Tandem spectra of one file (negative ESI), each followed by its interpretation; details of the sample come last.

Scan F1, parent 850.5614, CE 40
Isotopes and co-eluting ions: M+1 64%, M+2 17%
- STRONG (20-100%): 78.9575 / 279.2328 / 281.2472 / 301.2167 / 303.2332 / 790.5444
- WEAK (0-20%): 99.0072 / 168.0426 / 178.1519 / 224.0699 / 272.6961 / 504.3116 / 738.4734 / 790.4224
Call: Likely formula C46H80NO8P ([M+HCOO]-, ion C47H81NO10P-). Class: Glycerophospholipids. tR 329 s.
Peaks:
  303.2332 C20H31O2-
  301.2167 C20H29O2-
  279.2328 C18H31O2-
  224.0699 C7H15NO5P-
  168.0426 C4H11NO4P-

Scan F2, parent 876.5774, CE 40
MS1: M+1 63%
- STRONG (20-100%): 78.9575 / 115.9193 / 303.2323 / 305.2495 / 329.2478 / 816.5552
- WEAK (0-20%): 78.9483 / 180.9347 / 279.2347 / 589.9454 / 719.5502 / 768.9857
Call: Lipid: PC 20:3_20:4 (C48H82NO8P, [M+HCOO]-). tR 341 s.
Peaks:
  816.5552 C47H79NO8P- loss of C2H4O2
  719.5502 C46H73NO5-•
  329.2478 C22H33O2-
  303.2323 C20H31O2-

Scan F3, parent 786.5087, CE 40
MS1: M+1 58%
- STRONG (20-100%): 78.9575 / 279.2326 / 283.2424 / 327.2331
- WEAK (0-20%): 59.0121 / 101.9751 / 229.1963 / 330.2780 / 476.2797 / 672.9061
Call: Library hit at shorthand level: PE 18:2_22:6 | C45H74NO8P | [M-H]-. Compound class: phosphatidylethanolamine. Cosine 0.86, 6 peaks. tR 342 s.
Peaks:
  476.2797 C30H38NO4-
  327.2331 C22H31O2-
  283.2424 C21H31-
  279.2326 C18H31O2-
  229.1963 C17H25-

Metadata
Organism: Mus musculus
MS platform: Thermo Q Exactive Plus Orbitrap
Study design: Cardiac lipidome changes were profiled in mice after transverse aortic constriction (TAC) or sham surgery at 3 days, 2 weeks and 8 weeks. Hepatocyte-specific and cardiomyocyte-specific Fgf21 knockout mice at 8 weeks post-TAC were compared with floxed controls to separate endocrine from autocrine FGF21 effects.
Run details: genotype: hepatocyte-specific Fgf21 knockout (Alb-Cre); material: heart; treatment: transverse aortic constriction; time: 8 weeks post-surgery; method: negative ion mode, reversed phase C18
Project: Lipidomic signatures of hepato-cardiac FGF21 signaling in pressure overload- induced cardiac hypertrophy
